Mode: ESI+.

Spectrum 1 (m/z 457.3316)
MAJOR: 203.1794 [C15H23+] / 457.3307 [precursor] / 187.1481 [C14H19+] / 411.3254 [C28H43O2+ loss of CH2O2] / 189.1636 [C14H21+]. MODERATE: 177.1637 [C13H21+] / 393.3150 [C28H41O+ loss of CH2O2 + H2O] / 163.1481 [C12H19+] / 201.1636 [C15H21+] / 149.1325.
Call: Level 3: related to the [M+H]+ ion of Maslinic acid, CC1(C)CCC2(C(=O)O)CCC3(C)C(=CCC4C5(C)CC(O)C(O)C(C)(C)C5CCC43C)C2C1, with -CH4 (-16.0313 Da). So [M+H]+ of C29H44O4. The scaffold is a hypothesis. RT 325 s.

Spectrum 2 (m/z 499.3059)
MAJOR: 499.3068 [precursor]. MODERATE: 481.2949 [C30H41O5+ loss of H2O] / 455.3163 [C29H43O4+ loss of CO2] / 463.2856 [C30H39O4+ loss of 2 H2O] / 95.0859 [C7H11+]. MINOR: 121.1016 [C9H13+] / 147.1172 [C11H15+] / 111.0812 [C7H11O+] / 109.1018 [C8H13+] / 133.1019 [C10H13+].
Call: Composition C30H43O6+; not identified further. RT 323 s.

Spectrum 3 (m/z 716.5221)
MAJOR: 575.5033 [C37H67O4+]. MODERATE: 95.0859 [C7H11+]. MINOR: 81.0705 [C6H9+] / 109.1015 [C8H13+] / 57.0707 [C4H9+] / 239.2368 [C16H31O+] / 123.1170 [C9H15+] / 71.0862 [C5H11+] / 85.1017 [C6H13+] / 263.2366 [C18H31O+].
Call: Level 3: PE 34:2 | C39H74NO8P | [M+H]+. RT 387 s.

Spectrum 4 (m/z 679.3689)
MAJOR: 203.1793 [C15H23+] / 457.3313 [C29H45O4+] / 439.3204 [C29H43O3+] / 411.3254 [C28H43O2+]. MODERATE: 173.1324 [C13H17+] / 393.3142 [C28H41O+] / 191.1426 [C13H19O+] / 187.1487 [C14H19+] / 175.1484 [C13H19+] / 395.3304 [C28H43O+].
Call: Likely formula C36H54O12 ([M+H]+, ion C36H55O12+). RT 325 s.

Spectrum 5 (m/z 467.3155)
MAJOR: 467.3179 [precursor] / 449.3049 [C30H41O3+ loss of H2O]. MODERATE: 201.1636 [C15H21+] / 261.1482 [C16H21O3+] / 149.1323 / 159.1168 [C12H15+] / 177.1637 [C13H21+] / 161.1324 [C12H17+] / 109.1015 [C8H13+] / 95.0859 [C7H11+].
Call: Composition C30H43O4+; not identified further. RT 337 s.

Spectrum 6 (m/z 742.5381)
MAJOR: 601.5187 [C39H69O4+]. MODERATE: 81.0704 [C6H9+] / 95.0860 [C7H11+]. MINOR: 67.0549 [C5H7+] / 109.1013 [C8H13+] / 135.1170 [C10H15+] / 287.0549 / 83.0861 [C6H11+] / 69.0705 [C5H9+] / 97.1015.
Call: PE 36:3, C41H76NO8P, [M+H]+; phosphatidylethanolamine by its class-specific fragments. RT 385 s.

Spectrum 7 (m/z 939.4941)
MAJOR: 437.3413 [C30H45O2+]. MODERATE: 419.3303 [C30H43O+] / 85.0289 [C4H5O2+] / 141.0181 [C6H5O4+] / 129.0548 [C6H9O3+] / 595.3610 [C36H51O7+]. MINOR: 219.1742 [C15H23O+] / 379.2976 / 243.1740 [C17H23O+] / 71.0498 [C4H7O+].
Call: Composition C48H75O18+; not identified further. RT 367 s.

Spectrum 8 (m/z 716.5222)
MAJOR: 575.5032 [C37H67O4+]. MODERATE: 81.0705 [C6H9+] / 95.0859 [C7H11+]. MINOR: 57.0706 [C4H9+] / 67.0549 [C5H7+] / 109.1015 [C8H13+] / 306.2785 [C20H36NO+] / 85.1017 [C6H13+] / 123.1171 [C9H15+] / 239.2364 [C16H31O+].
Call: Fragments are those of a phosphatidylethanolamine. Mass fits PE 34:2, C39H74NO8P, as [M+H]+. RT 356 s.

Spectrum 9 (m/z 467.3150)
MAJOR: 467.3156 [precursor] / 449.3044 [C30H41O3+ loss of H2O] / 233.1171 [C14H17O3+]. MODERATE: 261.1484 [C16H21O3+] / 243.1381 [C16H19O2+] / 207.1015 [C12H15O3+] / 215.1069 [C14H15O2+] / 111.0806 [C7H11O+] / 189.0909 [C12H13O2+] / 95.0859 [C7H11+].
Call: Composition C30H43O4+; not identified further. Possibly formed in the source. RT 362 s.

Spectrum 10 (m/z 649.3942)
MAJOR: 455.3519 [C30H47O3+]. MODERATE: 437.3414 [C30H45O2+] / 473.3624 [C30H49O4+] / 141.0182 [C6H5O4+]. MINOR: 649.3942 [precursor] / 425.3419 [C29H45O2+] / 419.3300.
Call: Likely formula C36H56O10 ([M+H]+, ion C36H57O10+). RT 353 s.

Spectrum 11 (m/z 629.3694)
MAJOR: 453.3369 [C30H45O3+] / 189.1637 [C14H21+] / 435.3268 [C30H43O2+] / 201.1637 [C15H21+]. MODERATE: 247.1687 [C16H23O2+] / 203.1797 [C15H23+] / 233.1534 [C15H21O2+] / 109.1014 [C8H13+] / 161.1322 [C12H17+] / 187.1478 [C14H19+].
Call: Composition C36H53O9+; not identified further. RT 374 s.

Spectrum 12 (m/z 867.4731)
MAJOR: 423.3619 [C30H47O+]. MODERATE: 85.0289 [C4H5O2+] / 141.0182 [C6H5O4+] / 405.3511 [C30H45+] / 203.1792 [C15H23+] / 129.0546 [C6H9O3+] / 111.0444 [C6H7O2+] / 83.0497 [C5H7O+] / 201.1636 [C15H21+] / 217.1948 [C16H25+].
Call: Likely formula C45H70O16 ([M+H]+, ion C45H71O16+). Class: Prenol lipids. RT 386 s.

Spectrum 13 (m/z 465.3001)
MAJOR: 465.3005 [precursor] / 447.2892 [C30H39O3+ loss of H2O]. MODERATE: 377.2837 [C27H37O+ loss of C3H4O3] / 221.1171 [C13H17O3+] / 111.0807 [C7H11O+] / 407.2577 [C27H35O3+ loss of C3H6O]. MINOR: 109.1014 [C8H13+] / 173.1324 [C13H17+] / 135.1169 [C10H15+] / 95.0860 [C7H11+].
Call: Composition C30H41O4+; not identified further. RT 310 s.

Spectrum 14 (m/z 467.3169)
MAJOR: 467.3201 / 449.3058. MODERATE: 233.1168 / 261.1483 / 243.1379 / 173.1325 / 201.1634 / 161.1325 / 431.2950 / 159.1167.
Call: Unassigned. RT 329 s.

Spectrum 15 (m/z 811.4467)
MAJOR: 437.3412 [C30H45O2+] / 455.3517 [C30H47O3+] / 221.1535 [C14H21O2+] / 141.0182 [C6H5O4+]. MODERATE: 419.3308 / 425.3411 [C29H45O2+] / 203.1791 [C15H23+] / 397.3099 [C27H41O2+] / 109.1015 [C8H13+] / 95.0859 [C7H11+].
Call: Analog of (3beta,5xi,9xi)-3-{[2-O-(beta-D-Glucopyranosyl)-beta-D-glucopyranosyl]oxy}-23-hydroxyolean-12-en-28-oic acid (CC1(C)CCC2(C(=O)O)CCC3(C)C(=CCC4C5(C)CCC(OC6OC(CO)C(O)C(O)C6OC6OC(CO)C(O)C(O)C6O)C(C)(CO)C5CCC43C)C2C1); mass difference +13.9793, +O -H2. Ion C42H67O15+, neutral C42H66O15. Probably CH2 oxidized to a carbonyl; the site is not known. The link is tentative. RT 367 s.

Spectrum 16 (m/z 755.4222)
MAJOR: 287.2004 [C19H27O2+] / 269.1899 [C19H25O+]. MODERATE: 85.0290 [C4H5O2+] / 251.1793 [C19H23+] / 593.3678 [C33H53O9+] / 115.0756 [C6H11O2+] / 431.3138 / 167.1064 [C10H15O2+] / 145.0499 [C6H9O4+] / 109.0649 [C7H9O+].
Call: Composition C39H63O14+; not identified further. RT 292 s.

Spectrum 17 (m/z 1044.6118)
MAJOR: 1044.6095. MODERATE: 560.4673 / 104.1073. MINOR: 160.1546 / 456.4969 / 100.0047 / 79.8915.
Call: Not annotated. RT 315 s.

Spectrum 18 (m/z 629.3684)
MAJOR: 167.0703 [C9H11O3+] / 435.3268 [C30H43O2+] / 453.3363 [C30H45O3+]. MODERATE: 161.1324 [C12H17+] / 201.1633 [C15H21+] / 147.1166 [C11H15+] / 187.1479 [C14H19+] / 95.0861 [C7H11+] / 109.1014 [C8H13+] / 221.1535 [C14H21O2+].
Call: Composition C36H53O9+; not identified further. RT 323 s.

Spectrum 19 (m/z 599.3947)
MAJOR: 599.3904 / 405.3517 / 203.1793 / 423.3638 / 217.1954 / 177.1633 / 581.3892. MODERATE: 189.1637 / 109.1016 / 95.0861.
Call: No annotation. RT 310 s.

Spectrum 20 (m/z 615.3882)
MAJOR: 421.3463 [C30H45O+] / 439.3566 [C30H47O2+]. MODERATE: 597.3790 [C36H53O7+ loss of H2O] / 189.1639 [C14H21+] / 149.1326 / 403.3354 / 177.1637 [C13H21+] / 245.1899 [C17H25O+] / 109.1014 [C8H13+] / 273.2209 [C19H29O+].
Call: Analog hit: a known compound | CC(=O)OCC1(C)C(OC(C)=O)CCC2(C)CC3CCC4=C(CC(=O)C5C4(C)CCC(OC(C)=O)C5(C)C)CC3(C)CC21 | [M+H]+ | delta +15.9949 | +O. Formula C36H54O8, [M+H]+. Treat the relationship as a lead only. RT 394 s.

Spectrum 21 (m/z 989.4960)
MAJOR: 469.3311 [C30H45O4+] / 451.3205 [C30H43O3+] / 457.3308 [C29H45O4+]. MODERATE: 85.0289 [C4H5O2+] / 487.3423 [C30H47O5+] / 141.0182 [C6H5O4+] / 429.2998 [C27H41O4+] / 433.3101 [C30H41O2+] / 129.0547 [C6H9O3+] / 177.1638 [C13H21+].
Call: Composition C48H77O21+; not identified further. RT 316 s.

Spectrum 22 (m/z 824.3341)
MAJOR: 209.0807 [C11H13O4+] / 191.0702 [C11H11O3+]. MODERATE: 181.0498 [C9H9O4+] / 181.0857 [C10H13O3+] / 263.0911 [C14H15O5+] / 177.0546 [C10H9O3+] / 417.1543 [C22H25O8+] / 167.0703 [C9H11O3+] / 149.0595 [C9H9O2+]. MINOR: 385.1272 [C21H21O7+].
Call: Likely formula C39H50O18 ([M+NH4]+, ion C39H54NO18+). Class: Lignan glycosides. RT 301 s.
Candidates for C39H50O18 [M+NH4]+, with the chance of each: COc1cc(C2OCC3C(c4cc(OC)c(OC(CO)C(O)c5cc(OC)c(OC6OC(CO)C(O)C(O)C6O)c(OC)c5)c(OC)c4)OCC23)cc(OC)c1O: 9%; COc1cc(C(O)C(CO)Oc2c(OC)cc(C3OCC4C(c5cc(OC)c(OC6OC(CO)C(O)C(O)C6O)c(OC)c5)OCC34)cc2OC)cc(OC)c1O: 7%; other: 84%

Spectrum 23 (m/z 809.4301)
MAJOR: 451.3204 [C30H43O3+] / 469.3310 [C30H45O4+] / 85.0289 [C4H5O2+] / 141.0182 [C6H5O4+] / 111.0443 [C6H7O2+]. MODERATE: 129.0547 [C6H9O3+] / 83.0497 [C5H7O+] / 439.3204 [C29H43O3+] / 275.1639 [C17H23O3+] / 159.0288 [C6H7O5+].
Call: Likely formula C42H64O15 ([M+H]+, ion C42H65O15+). RT 362 s.

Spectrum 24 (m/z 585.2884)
MAJOR: 585.2857 [precursor]. MODERATE: 203.0525 [C6H12NaO6+] / 405.2245 [C21H34NaO6+] / 407.2406 [C21H36NaO6+] / 201.0371 [C6H10NaO6+]. MINOR: 97.0287 [C5H5O2+] / 163.8793 / 70.0657.
Call: Likely formula C27H46O12 ([M+Na]+, ion C27H46NaO12+). Class: Prenol lipids. RT 290 s.

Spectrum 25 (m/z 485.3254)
MAJOR: 261.1483 [C16H21O3+] / 233.1171 [C14H17O3+] / 485.3242 [precursor] / 449.3053 [C30H41O3+ loss of 2 H2O] / 467.3154 [C30H43O4+ loss of H2O] / 243.1380 [C16H19O2+]. MODERATE: 161.1324 [C12H17+] / 201.1639 [C15H21+] / 409.2735 [C27H37O3+ loss of C3H8O2] / 85.0290 [C4H5O2+].
Call: Composition C30H45O5+; not identified further. RT 361 s.

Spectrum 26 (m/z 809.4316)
MAJOR: 453.3361 [C30H45O3+] / 435.3254 [C30H43O2+]. MODERATE: 141.0181 [C6H5O4+] / 221.1537 [C14H21O2+] / 395.2940 [C27H39O2+] / 299.2006 [C20H27O2+] / 423.3248 [C29H43O2+] / 193.1219 [C12H17O2+] / 417.3157 [C30H41O+] / 109.1014 [C8H13+].
Call: Composition C42H65O15+; not identified further. RT 322 s.

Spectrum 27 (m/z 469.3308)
MAJOR: 451.3205 [C30H43O3+ loss of H2O] / 469.3311 [precursor] / 95.0860 [C7H11+] / 149.1325 / 189.1638 [C14H21+]. MODERATE: 177.1638 [C13H21+] / 161.1325 [C12H17+] / 111.0808 [C7H11O+] / 439.3203 [C29H43O3+ loss of CH2O] / 175.1481 [C13H19+].
Call: Composition C30H45O4+; not identified further. Class: Prenol lipids. RT 398 s.

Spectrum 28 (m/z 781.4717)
MAJOR: 423.3619 [C30H47O+] / 441.3726 [C30H49O2+] / 85.0289 [C4H5O2+] / 141.0181 [C6H5O4+]. MODERATE: 203.1794 [C15H23+] / 111.0443 [C6H7O2+] / 129.0546 [C6H9O3+] / 305.0867 [C12H17O9+] / 83.0496 [C5H7O+] / 159.0284 [C6H7O5+].
Call: Likely formula C42H68O13 ([M+H]+, ion C42H69O13+). Class: Prenol lipids. RT 405 s.

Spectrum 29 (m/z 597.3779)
MAJOR: 597.3789 [precursor] / 421.3463 [C30H45O+] / 579.3676 [C36H51O6+ loss of H2O] / 177.1637 [C13H21+] / 403.3357 [C30H43+] / 189.1637 [C14H21+]. MODERATE: 109.1015 [C8H13+] / 215.1793 [C16H23+] / 95.0861 [C7H11+] / 187.1480 [C14H19+].
Call: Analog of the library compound (CC(=O)OCC1(C)C(OC(C)=O)CCC2(C)CC3CCC4C(=CC(=O)C5C(C)(C)C(OC(C)=O)CCC45C)CC3(C)CC21); mass difference -2.0157, -H2. Formula C36H52O7, [M+H]+. The link is tentative. RT 398 s.

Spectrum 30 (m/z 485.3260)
MAJOR: 485.3264 [precursor] / 467.3154 [C30H43O4+ loss of H2O] / 449.3049 [C30H41O3+ loss of 2 H2O]. MODERATE: 409.2727 [C27H37O3+ loss of C3H8O2] / 173.1323 [C13H17+] / 139.1117 [C9H15O+] / 159.1168 [C12H15+] / 147.1168 [C11H15+] / 199.1483 [C15H19+] / 171.1167 [C13H15+].
Call: Composition C30H45O5+; not identified further. RT 331 s.

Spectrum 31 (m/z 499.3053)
MAJOR: 499.3076 [precursor] / 481.2956 [C30H41O5+ loss of H2O]. MODERATE: 463.2839 [C30H39O4+ loss of 2 H2O] / 277.1775 / 455.3157 [C29H43O4+ loss of CO2] / 245.0629 / 109.1015 [C8H13+] / 453.2997 [C29H41O4+ loss of CH2O2] / 95.0862 [C7H11+] / 261.1128 [C15H17O4+].
Call: Composition C30H43O6+; not identified further. RT 301 s.

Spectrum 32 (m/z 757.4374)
MAJOR: 289.2161 [C19H29O2+] / 451.2690 [C25H39O7+] / 271.2054 [C19H27O+]. MODERATE: 85.0290 [C4H5O2+] / 253.1951 [C19H25+] / 115.0756 [C6H11O2+] / 595.3845 [C33H55O9+] / 433.3311 [C27H45O4+] / 145.0497 [C6H9O4+] / 167.1068 [C10H15O2+].
Call: Likely formula C39H64O14 ([M+H]+, ion C39H65O14+). Class: Steroids and steroid derivatives. RT 293 s.

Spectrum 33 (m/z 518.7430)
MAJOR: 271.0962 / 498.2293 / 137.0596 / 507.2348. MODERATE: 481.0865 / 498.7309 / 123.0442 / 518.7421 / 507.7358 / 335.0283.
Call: Not annotated. RT 359 s.

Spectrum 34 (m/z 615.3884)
MAJOR: 421.3464 [C30H45O+] / 215.1793 [C16H23+] / 189.1637 [C14H21+]. MODERATE: 439.3568 [C30H47O2+] / 229.1951 [C17H25+] / 217.1950 [C16H25+] / 95.0859 [C7H11+] / 403.3357 / 187.1481 [C14H19+] / 201.1635 [C15H21+].
Call: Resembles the [M+H]+ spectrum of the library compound (CC(=O)OCC1(C)C(OC(C)=O)CCC2(C)CC3CCC4=C(CC(=O)C5C4(C)CCC(OC(C)=O)C5(C)C)CC3(C)CC21, m/z 599.3942); the precursor differs by +O. So [M+H]+ of C36H54O8. Reads as an extra oxygen (hydroxylated or oxidized form). The link is tentative. RT 350 s.

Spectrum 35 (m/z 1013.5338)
MAJOR: 423.3620 [C30H47O+]. MODERATE: 405.3507 [C30H45+] / 85.0291 [C4H5O2+] / 203.1794 [C15H23+] / 189.1636 [C14H21+] / 217.1953 [C16H25+] / 129.0552 [C6H9O3+] / 141.0180 [C6H5O4+] / 177.0549 [C10H9O3+] / 147.0654 [C6H11O4+].
Call: Composition C51H81O20+; not identified further. RT 342 s.
Candidates for C51H80O20 [M+H]+, with the chance of each: CC1OC(OC2C(OC3C(OC4CCC5(C)C(CCC6(C)C5CC=C5C7CC(C)(C)CC(OC=CC(=O)O)C7(C)CCC56C)C4(C)CO)OC(C(=O)O)C(O)C3O)OC(CO)C(O)C2O)C(O)C(O)C1O: 19%; other: 81%

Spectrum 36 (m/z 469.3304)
MAJOR: 451.3199 [C30H43O3+ loss of H2O] / 469.3307 [precursor] / 149.1324 / 95.0859 [C7H11+] / 177.1636 [C13H21+] / 189.1636 [C14H21+] / 161.1324 [C12H17+] / 439.3199 [C29H43O3+ loss of CH2O]. MODERATE: 111.0807 [C7H11O+] / 245.1533 [C16H21O2+].
Call: Composition C30H45O4+; not identified further. Class: Prenol lipids. Possibly formed in the source. RT 370 s.

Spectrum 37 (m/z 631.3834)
MAJOR: 437.3413 [C30H45O2+] / 455.3517 [C30H47O3+]. MODERATE: 631.3839 [precursor] / 613.3728 [C36H53O8+ loss of H2O]. MINOR: 425.3414 [C29H45O2+] / 419.3307 [C30H43O+] / 175.1481 [C13H19+] / 189.1638 [C14H21+] / 343.2627 [C23H35O2+] / 141.0182 [C6H5O4+].
Call: Composition C36H55O9+; not identified further. RT 352 s.

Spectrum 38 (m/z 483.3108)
MAJOR: 465.3000 [C30H41O4+ loss of H2O] / 483.3130 [precursor]. MODERATE: 447.2893 [C30H39O3+ loss of 2 H2O] / 377.2837 [C27H37O+] / 407.2569 [C27H35O3+ loss of C3H8O2] / 111.0807 [C7H11O+] / 435.2896 [C29H39O3+ loss of CH4O2] / 95.0860 [C7H11+] / 135.1169 [C10H15+] / 419.2947 [C29H39O2+ loss of CH2O2 + H2O].
Call: Composition C30H43O5+; not identified further. RT 310 s.

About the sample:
Sample origin: Acmispon argophyllus
Instrument: Orbitrap Fusion
Study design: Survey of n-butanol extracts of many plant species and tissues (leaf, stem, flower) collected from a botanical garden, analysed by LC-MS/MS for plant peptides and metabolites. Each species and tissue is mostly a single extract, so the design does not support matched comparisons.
Setting: botanical garden, adult live plants
Study: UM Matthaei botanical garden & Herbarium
Keywords: Plant peptides
MassIVE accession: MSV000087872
